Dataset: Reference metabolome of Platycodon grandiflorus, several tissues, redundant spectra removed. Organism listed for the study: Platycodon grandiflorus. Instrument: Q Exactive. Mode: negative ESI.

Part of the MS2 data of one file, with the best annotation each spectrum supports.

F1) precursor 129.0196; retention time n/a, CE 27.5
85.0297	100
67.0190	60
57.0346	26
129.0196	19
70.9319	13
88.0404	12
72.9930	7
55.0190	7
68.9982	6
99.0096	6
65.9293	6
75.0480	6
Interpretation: Likely formula C5H6O4 ([M-H]-, ion C5H5O4-).
Peak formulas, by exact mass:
55.0190: C3H3O-
57.0346: C3H5O-
67.0190: C4H3O-
68.9982: C3HO2-
72.9930: C2HO3-
85.0297: C4H5O2-
99.0096: C4H3O3-
129.0196: precursor
Structure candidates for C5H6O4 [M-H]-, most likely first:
3-hydroxy-2,3-dihydrofuran-5-carboxylic acid, O=C(O)C1=CC(O)CO1, p=0.21
4-(hydroxymethyl)-3,6-dioxabicyclo[3.1.0]hexan-2-one, O=C1OC(CO)C2OC12, p=0.10
5-hydroxy-3,7-dioxabicyclo[4.1.0]heptan-2-one, O=C1OCC(O)C2OC12, p=0.05
something else, p=0.64

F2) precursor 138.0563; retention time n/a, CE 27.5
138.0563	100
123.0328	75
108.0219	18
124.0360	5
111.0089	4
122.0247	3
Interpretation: The ion is C7H8NO2-.
Peak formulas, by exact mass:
108.0219: C6H4O2-•
122.0247: C6H4NO2-
123.0328: C6H5NO2-•
138.0563: precursor

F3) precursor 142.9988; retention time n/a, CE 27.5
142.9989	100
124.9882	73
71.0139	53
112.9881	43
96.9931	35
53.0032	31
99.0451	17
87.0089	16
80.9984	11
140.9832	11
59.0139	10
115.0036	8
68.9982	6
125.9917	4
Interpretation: The ion is C5H3O5-.
Peak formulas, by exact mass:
53.0032: C3HO-
59.0139: C2H3O2-
68.9982: C3HO2-
71.0139: C3H3O2-
80.9984: C4HO2-
87.0089: C3H3O3-
96.9931: C4HO3-
112.9881: C4HO4-
115.0036: C4H3O4-
142.9989: precursor

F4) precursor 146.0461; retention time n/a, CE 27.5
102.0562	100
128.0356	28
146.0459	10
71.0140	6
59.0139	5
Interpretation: [M-H]- of C5H9NO4: glutamic acid, NC(CCC(=O)O)C(=O)O. Likely class: Carboxylic acids and derivatives.
Peak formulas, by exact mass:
59.0139: C2H3O2- acetate or sugar cross-ring ion
71.0140: C3H3O2-
102.0562: C4H8NO2-
128.0356: C5H6NO3-
146.0459: precursor
Structure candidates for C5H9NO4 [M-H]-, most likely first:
glutamic acid, NC(CCC(=O)O)C(=O)O, p=0.94
something else, p=0.06

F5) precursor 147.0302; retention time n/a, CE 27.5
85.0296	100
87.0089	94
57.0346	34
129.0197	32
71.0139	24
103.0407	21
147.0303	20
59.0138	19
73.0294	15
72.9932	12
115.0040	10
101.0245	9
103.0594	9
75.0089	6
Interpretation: C5H8O5, seen as [M-H]-. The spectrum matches Citramalic acid, CC(O)(CC(=O)O)C(=O)O (MSI level 2). Class: Fatty Acyls.
Peak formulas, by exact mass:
57.0346: C3H5O-
59.0138: C2H3O2- acetate or sugar cross-ring ion
85.0296: C4H5O2-
87.0089: C3H3O3-
101.0245: C4H5O3-
103.0407: C4H7O3-
129.0197: C5H5O4-
147.0303: precursor

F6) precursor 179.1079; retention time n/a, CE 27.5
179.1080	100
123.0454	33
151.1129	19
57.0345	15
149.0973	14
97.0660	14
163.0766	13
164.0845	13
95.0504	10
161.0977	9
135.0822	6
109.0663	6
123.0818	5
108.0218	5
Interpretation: Likely formula C11H16O2 ([M-H]-, ion C11H15O2-).
Peak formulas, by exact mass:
57.0345: C3H5O-
95.0504: C6H7O-
97.0660: C6H9O-
108.0218: C6H4O2-•
109.0663: C7H9O-
123.0454: C7H7O2-
123.0818: C8H11O-
135.0822: C9H11O-
149.0973: C10H13O-
151.1129: C10H15O-
161.0977: C11H13O-
163.0766: C10H11O2-
164.0845: C10H12O2-•
179.1080: precursor

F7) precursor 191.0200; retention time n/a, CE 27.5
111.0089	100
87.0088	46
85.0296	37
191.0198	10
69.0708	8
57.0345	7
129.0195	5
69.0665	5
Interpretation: [M-H]-, C6H8O7, O=C(O)CC(O)(CC(=O)O)C(=O)O, Citric acid [level 2]. (Organic acids and derivatives > Carboxylic acids and derivatives).
Peak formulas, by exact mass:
57.0345: C3H5O-
85.0296: C4H5O2-
87.0088: C3H3O3-
111.0089: C5H3O3-
129.0195: C5H5O4-
191.0198: precursor

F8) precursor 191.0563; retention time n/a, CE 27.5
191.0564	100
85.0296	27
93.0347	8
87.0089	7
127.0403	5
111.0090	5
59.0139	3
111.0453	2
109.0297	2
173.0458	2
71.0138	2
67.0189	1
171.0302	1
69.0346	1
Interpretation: C7H12O6, seen as [M-H]-. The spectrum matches Quinic acid, O=C(O)C1(O)CC(O)C(O)C(O)C1 (MSI level 2). Class: Organic oxygen compounds > Organooxygen compounds.
Peak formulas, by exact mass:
59.0139: C2H3O2- acetate or sugar cross-ring ion
67.0189: C4H3O-
69.0346: C4H5O-
71.0138: C3H3O2-
85.0296: C4H5O2-
87.0089: C3H3O3-
93.0347: C6H5O-
109.0297: C6H5O2-
111.0453: C6H7O2-
127.0403: C6H7O3-
173.0458: C7H9O5-
191.0564: precursor

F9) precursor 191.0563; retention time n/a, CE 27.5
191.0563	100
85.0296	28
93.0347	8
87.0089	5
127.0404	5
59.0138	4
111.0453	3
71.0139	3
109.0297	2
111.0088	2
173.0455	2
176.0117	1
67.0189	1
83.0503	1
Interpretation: [M-H]-, C7H12O6, O=C(O)C1(O)CC(O)C(O)C(O)C1, Quinic acid [level 2]. Belongs to Organic oxygen compounds > Organooxygen compounds.
Peak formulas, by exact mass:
59.0138: C2H3O2- acetate or sugar cross-ring ion
67.0189: C4H3O-
71.0139: C3H3O2-
83.0503: C5H7O-
85.0296: C4H5O2-
87.0089: C3H3O3-
93.0347: C6H5O-
109.0297: C6H5O2-
111.0453: C6H7O2-
127.0404: C6H7O3-
173.0455: C7H9O5-
191.0563: precursor

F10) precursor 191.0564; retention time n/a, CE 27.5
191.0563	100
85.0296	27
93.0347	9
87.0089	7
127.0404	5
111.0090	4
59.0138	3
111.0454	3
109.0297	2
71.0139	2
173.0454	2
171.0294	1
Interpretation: [M-H]- of Quinic acid (C7H12O6); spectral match. O=C(O)C1(O)CC(O)C(O)C(O)C1. Compound class: Organooxygen compounds.
Peak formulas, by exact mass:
59.0138: C2H3O2- acetate or sugar cross-ring ion
71.0139: C3H3O2-
85.0296: C4H5O2-
87.0089: C3H3O3-
93.0347: C6H5O-
109.0297: C6H5O2-
111.0454: C6H7O2-
127.0404: C6H7O3-
173.0454: C7H9O5-
191.0563: precursor

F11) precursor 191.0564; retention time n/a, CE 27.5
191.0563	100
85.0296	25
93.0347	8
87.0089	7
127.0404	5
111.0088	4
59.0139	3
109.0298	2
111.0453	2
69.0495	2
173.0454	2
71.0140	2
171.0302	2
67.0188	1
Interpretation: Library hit: Quinic acid; C7H12O6; [M-H]-; O=C(O)C1(O)CC(O)C(O)C(O)C1. (Organic oxygen compounds / Organooxygen compounds).
Peak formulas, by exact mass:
59.0139: C2H3O2- acetate or sugar cross-ring ion
67.0188: C4H3O-
71.0140: C3H3O2-
85.0296: C4H5O2-
87.0089: C3H3O3-
93.0347: C6H5O-
109.0298: C6H5O2-
111.0453: C6H7O2-
127.0404: C6H7O3-
173.0454: C7H9O5-
191.0563: precursor

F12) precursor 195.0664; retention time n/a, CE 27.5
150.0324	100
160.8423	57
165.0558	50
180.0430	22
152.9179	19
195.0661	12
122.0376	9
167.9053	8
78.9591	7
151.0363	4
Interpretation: The ion is C10H11O4-.
Peak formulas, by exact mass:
150.0324: C8H6O3-•
165.0558: C9H9O3-
180.0430: C9H8O4-•
195.0661: precursor

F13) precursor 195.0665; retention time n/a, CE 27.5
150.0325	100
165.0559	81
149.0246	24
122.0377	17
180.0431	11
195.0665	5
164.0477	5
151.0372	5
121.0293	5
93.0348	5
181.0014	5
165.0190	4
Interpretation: The ion is C10H11O4-.
Peak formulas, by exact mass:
93.0348: C6H5O-
121.0293: C7H5O2-
122.0377: C7H6O2-•
149.0246: C8H5O3-
150.0325: C8H6O3-•
165.0190: C8H5O4-
165.0559: C9H9O3-
180.0431: C9H8O4-•
195.0665: precursor

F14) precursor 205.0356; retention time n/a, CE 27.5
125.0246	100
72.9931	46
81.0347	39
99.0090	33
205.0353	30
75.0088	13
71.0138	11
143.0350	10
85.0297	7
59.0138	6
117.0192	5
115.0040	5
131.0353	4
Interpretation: Likely formula C7H10O7 ([M-H]-, ion C7H9O7-).
Peak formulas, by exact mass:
59.0138: C2H3O2-
71.0138: C3H3O2-
72.9931: C2HO3-
75.0088: C2H3O3-
81.0347: C5H5O-
85.0297: C4H5O2-
99.0090: C4H3O3-
115.0040: C4H3O4-
117.0192: C4H5O4-
125.0246: C6H5O3-
131.0353: C5H7O4-
143.0350: C6H7O4-
205.0353: precursor
Structure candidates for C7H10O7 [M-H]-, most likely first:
O=C(O)C(O)CC1OC(=O)C(O)C1O, p=0.14
2,6-dihydroxy-4-oxoheptanedioic acid, O=C(CC(O)C(=O)O)CC(O)C(=O)O, p=0.04
something else, p=0.82

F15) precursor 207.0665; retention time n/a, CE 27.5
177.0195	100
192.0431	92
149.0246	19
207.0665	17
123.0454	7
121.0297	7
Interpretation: Neutral formula C11H12O4 ([M-H]-); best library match Sinapaldehyde, SMILES COc1cc(C=CC=O)cc(OC)c1O. Class: Benzenoids > Phenols.
Peak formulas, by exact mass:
121.0297: C7H5O2-
123.0454: C7H7O2-
149.0246: C8H5O3-
177.0195: C9H5O4-
192.0431: C10H8O4-•
207.0665: precursor

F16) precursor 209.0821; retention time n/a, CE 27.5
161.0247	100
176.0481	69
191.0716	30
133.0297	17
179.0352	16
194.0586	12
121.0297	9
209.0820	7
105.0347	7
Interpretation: The ion is C11H13O4-. Likely class: Phenols.
Peak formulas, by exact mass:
105.0347: C7H5O-
121.0297: C7H5O2-
133.0297: C8H5O2-
161.0247: C9H5O3-
176.0481: C10H8O3-•
179.0352: C9H7O4-
191.0716: C11H11O3-
194.0586: C10H10O4-•
209.0820: precursor

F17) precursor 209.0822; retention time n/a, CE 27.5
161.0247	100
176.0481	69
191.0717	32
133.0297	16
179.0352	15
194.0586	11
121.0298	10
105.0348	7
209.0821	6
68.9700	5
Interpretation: The ion is C11H13O4-. Likely class: Phenols.
Peak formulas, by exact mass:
105.0348: C7H5O-
121.0298: C7H5O2-
133.0297: C8H5O2-
161.0247: C9H5O3-
176.0481: C10H8O3-•
179.0352: C9H7O4-
191.0717: C11H11O3-
194.0586: C10H10O4-•
209.0821: precursor

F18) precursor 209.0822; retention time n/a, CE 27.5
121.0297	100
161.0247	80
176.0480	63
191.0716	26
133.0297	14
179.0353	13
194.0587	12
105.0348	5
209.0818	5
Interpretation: The ion is C11H13O4-. Likely class: Phenols.
Peak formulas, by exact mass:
105.0348: C7H5O-
121.0297: C7H5O2-
133.0297: C8H5O2-
161.0247: C9H5O3-
176.0480: C10H8O3-•
179.0353: C9H7O4-
191.0716: C11H11O3-
194.0587: C10H10O4-•
209.0818: precursor

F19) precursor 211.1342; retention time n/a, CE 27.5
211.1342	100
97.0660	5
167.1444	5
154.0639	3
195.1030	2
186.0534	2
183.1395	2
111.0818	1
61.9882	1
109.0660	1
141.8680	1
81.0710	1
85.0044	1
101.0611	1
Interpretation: The ion is C12H19O3-.
Peak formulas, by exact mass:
81.0710: C6H9-
97.0660: C6H9O-
101.0611: C5H9O2-
109.0660: C7H9O-
111.0818: C7H11O-
154.0639: C8H10O3-•
167.1444: C11H19O-
183.1395: C11H19O2-
195.1030: C11H15O3-
211.1342: precursor

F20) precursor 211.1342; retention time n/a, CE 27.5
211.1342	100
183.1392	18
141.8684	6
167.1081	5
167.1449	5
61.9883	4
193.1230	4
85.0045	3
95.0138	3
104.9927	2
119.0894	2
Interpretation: The ion is C12H19O3-.
Peak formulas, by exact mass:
95.0138: C5H3O2-
167.1081: C10H15O2-
167.1449: C11H19O-
183.1392: C11H19O2-
193.1230: C12H17O2-
211.1342: precursor

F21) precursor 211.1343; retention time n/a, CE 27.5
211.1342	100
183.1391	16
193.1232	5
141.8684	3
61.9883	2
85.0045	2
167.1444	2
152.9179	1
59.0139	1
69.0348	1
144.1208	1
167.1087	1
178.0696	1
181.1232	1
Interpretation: The ion is C12H19O3-.
Peak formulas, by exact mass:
59.0139: C2H3O2-
69.0348: C4H5O-
167.1087: C10H15O2-
167.1444: C11H19O-
181.1232: C11H17O2-
183.1391: C11H19O2-
193.1232: C12H17O2-
211.1342: precursor

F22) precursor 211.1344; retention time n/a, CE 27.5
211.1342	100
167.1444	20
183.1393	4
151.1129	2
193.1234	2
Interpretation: The ion is C12H19O3-.
Peak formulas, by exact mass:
151.1129: C10H15O-
167.1444: C11H19O-
183.1393: C11H19O2-
193.1234: C12H17O2-
211.1342: precursor

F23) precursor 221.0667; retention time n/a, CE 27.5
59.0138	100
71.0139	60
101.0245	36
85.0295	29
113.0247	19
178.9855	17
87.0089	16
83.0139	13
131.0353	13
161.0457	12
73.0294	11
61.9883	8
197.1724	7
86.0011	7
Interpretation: The ion is C8H13O7-.
Peak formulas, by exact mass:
59.0138: C2H3O2-
71.0139: C3H3O2-
73.0294: C3H5O2-
83.0139: C4H3O2-
85.0295: C4H5O2-
87.0089: C3H3O3-
101.0245: C4H5O3-
113.0247: C5H5O3-
131.0353: C5H7O4-
161.0457: C6H9O5-

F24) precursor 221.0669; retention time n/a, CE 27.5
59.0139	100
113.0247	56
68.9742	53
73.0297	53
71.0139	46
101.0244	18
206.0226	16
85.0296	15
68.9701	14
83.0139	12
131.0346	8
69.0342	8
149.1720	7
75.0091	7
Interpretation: Likely formula C8H14O7 ([M-H]-, ion C8H13O7-).
Peak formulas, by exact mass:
59.0139: C2H3O2-
69.0342: C4H5O-
71.0139: C3H3O2-
73.0297: C3H5O2-
75.0091: C2H3O3-
83.0139: C4H3O2-
85.0296: C4H5O2-
101.0244: C4H5O3-
113.0247: C5H5O3-
131.0346: C5H7O4-
Structure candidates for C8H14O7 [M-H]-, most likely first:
CC(=O)OC(C(=O)CO)C(O)C(O)CO (in silico), p=0.11
[(3S,4R,5R)-3,4,5,6-tetrahydroxy-2-oxohexyl] acetate, CC(=O)OCC(=O)C(O)C(O)C(O)CO, p=0.03
something else, p=0.86

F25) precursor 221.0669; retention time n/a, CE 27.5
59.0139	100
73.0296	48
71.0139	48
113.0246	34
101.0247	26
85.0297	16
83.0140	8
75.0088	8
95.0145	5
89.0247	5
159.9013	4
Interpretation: Likely formula C8H14O7 ([M-H]-, ion C8H13O7-).
Peak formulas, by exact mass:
59.0139: C2H3O2-
71.0139: C3H3O2-
73.0296: C3H5O2-
75.0088: C2H3O3-
83.0140: C4H3O2-
85.0297: C4H5O2-
89.0247: C3H5O3-
95.0145: C5H3O2-
101.0247: C4H5O3-
113.0246: C5H5O3-
Structure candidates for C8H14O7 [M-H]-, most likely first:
CC(=O)OC(C(=O)CO)C(O)C(O)CO (in silico), p=0.11
[(3S,4R,5R)-3,4,5,6-tetrahydroxy-2-oxohexyl] acetate, CC(=O)OCC(=O)C(O)C(O)C(O)CO, p=0.03
something else, p=0.86

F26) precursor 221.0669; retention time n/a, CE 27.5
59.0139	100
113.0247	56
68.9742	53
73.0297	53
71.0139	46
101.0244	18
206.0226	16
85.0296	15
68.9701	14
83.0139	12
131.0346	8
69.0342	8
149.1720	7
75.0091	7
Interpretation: Likely formula C8H14O7 ([M-H]-, ion C8H13O7-).
Peak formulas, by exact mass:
59.0139: C2H3O2-
69.0342: C4H5O-
71.0139: C3H3O2-
73.0297: C3H5O2-
75.0091: C2H3O3-
83.0139: C4H3O2-
85.0296: C4H5O2-
101.0244: C4H5O3-
113.0247: C5H5O3-
131.0346: C5H7O4-
Structure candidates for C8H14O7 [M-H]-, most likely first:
CC(=O)OC(C(=O)CO)C(O)C(O)CO (in silico), p=0.11
[(3S,4R,5R)-3,4,5,6-tetrahydroxy-2-oxohexyl] acetate, CC(=O)OCC(=O)C(O)C(O)C(O)CO, p=0.03
something else, p=0.86

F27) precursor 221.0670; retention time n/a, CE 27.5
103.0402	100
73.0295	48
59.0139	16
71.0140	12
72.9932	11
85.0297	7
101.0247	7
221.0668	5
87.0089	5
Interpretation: Likely formula C8H14O7 ([M-H]-, ion C8H13O7-).
Peak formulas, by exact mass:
59.0139: C2H3O2-
71.0140: C3H3O2-
72.9932: C2HO3-
73.0295: C3H5O2-
85.0297: C4H5O2-
87.0089: C3H3O3-
101.0247: C4H5O3-
103.0402: C4H7O3-
221.0668: precursor

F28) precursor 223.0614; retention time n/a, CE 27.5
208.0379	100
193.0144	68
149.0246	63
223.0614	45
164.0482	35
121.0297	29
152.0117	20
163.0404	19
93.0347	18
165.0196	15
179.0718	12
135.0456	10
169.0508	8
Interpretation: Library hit: Sinapic acid; C11H12O5; [M-H]-; COc1cc(C=CC(=O)O)cc(OC)c1O. Class: Cinnamic acids and derivatives.
Peak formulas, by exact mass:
93.0347: C6H5O-
121.0297: C7H5O2-
135.0456: C8H7O2-
149.0246: C8H5O3-
152.0117: C7H4O4-•
163.0404: C9H7O3- coumarate
164.0482: C9H8O3-•
165.0196: C8H5O4-
169.0508: C8H9O4-
179.0718: C10H11O3-
193.0144: C9H5O5-
208.0379: C10H8O5-•
223.0614: precursor

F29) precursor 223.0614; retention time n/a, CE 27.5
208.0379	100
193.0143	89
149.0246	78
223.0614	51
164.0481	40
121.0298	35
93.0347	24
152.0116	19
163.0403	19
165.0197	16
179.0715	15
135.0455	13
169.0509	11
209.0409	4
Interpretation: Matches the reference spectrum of Sinapic acid. Formula C11H12O5, ion [M-H]-, structure COc1cc(C=CC(=O)O)cc(OC)c1O. Compound class: Phenylpropanoids and polyketides > Cinnamic acids and derivatives.
Peak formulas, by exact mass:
93.0347: C6H5O-
121.0298: C7H5O2-
135.0455: C8H7O2-
149.0246: C8H5O3-
152.0116: C7H4O4-•
163.0403: C9H7O3- coumarate
164.0481: C9H8O3-•
165.0197: C8H5O4-
169.0509: C8H9O4-
179.0715: C10H11O3-
193.0143: C9H5O5-
208.0379: C10H8O5-•
223.0614: precursor

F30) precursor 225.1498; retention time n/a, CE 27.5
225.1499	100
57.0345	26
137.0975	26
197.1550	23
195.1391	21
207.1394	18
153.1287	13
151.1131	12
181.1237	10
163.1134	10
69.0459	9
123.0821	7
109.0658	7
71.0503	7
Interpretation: The ion is C13H21O3-.
Peak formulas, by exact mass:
57.0345: C3H5O-
71.0503: C4H7O-
109.0658: C7H9O-
123.0821: C8H11O-
137.0975: C9H13O-
151.1131: C10H15O-
153.1287: C10H17O-
163.1134: C11H15O-
181.1237: C11H17O2-
195.1391: C12H19O2-
197.1550: C12H21O2-
207.1394: C13H19O2-
225.1499: precursor

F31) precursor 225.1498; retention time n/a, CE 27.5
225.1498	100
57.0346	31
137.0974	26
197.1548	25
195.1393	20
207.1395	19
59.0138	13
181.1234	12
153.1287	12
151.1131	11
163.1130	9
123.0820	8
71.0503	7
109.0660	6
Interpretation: The ion is C13H21O3-.
Peak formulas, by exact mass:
57.0346: C3H5O-
59.0138: C2H3O2-
71.0503: C4H7O-
109.0660: C7H9O-
123.0820: C8H11O-
137.0974: C9H13O-
151.1131: C10H15O-
153.1287: C10H17O-
163.1130: C11H15O-
181.1234: C11H17O2-
195.1393: C12H19O2-
197.1548: C12H21O2-
207.1395: C13H19O2-
225.1498: precursor

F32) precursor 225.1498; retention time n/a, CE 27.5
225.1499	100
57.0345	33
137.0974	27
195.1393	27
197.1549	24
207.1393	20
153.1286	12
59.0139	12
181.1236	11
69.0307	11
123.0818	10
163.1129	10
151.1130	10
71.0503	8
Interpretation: The ion is C13H21O3-.
Peak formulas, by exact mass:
57.0345: C3H5O-
59.0139: C2H3O2-
71.0503: C4H7O-
123.0818: C8H11O-
137.0974: C9H13O-
151.1130: C10H15O-
153.1286: C10H17O-
163.1129: C11H15O-
181.1236: C11H17O2-
195.1393: C12H19O2-
197.1549: C12H21O2-
207.1393: C13H19O2-
225.1499: precursor

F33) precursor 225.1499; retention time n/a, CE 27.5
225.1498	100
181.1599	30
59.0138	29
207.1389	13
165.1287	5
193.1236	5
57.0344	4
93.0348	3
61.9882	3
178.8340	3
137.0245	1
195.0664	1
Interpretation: The ion is C13H21O3-.
Peak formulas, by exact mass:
57.0344: C3H5O-
59.0138: C2H3O2-
93.0348: C6H5O-
165.1287: C11H17O-
181.1599: C12H21O-
193.1236: C12H17O2-
207.1389: C13H19O2-
225.1498: precursor
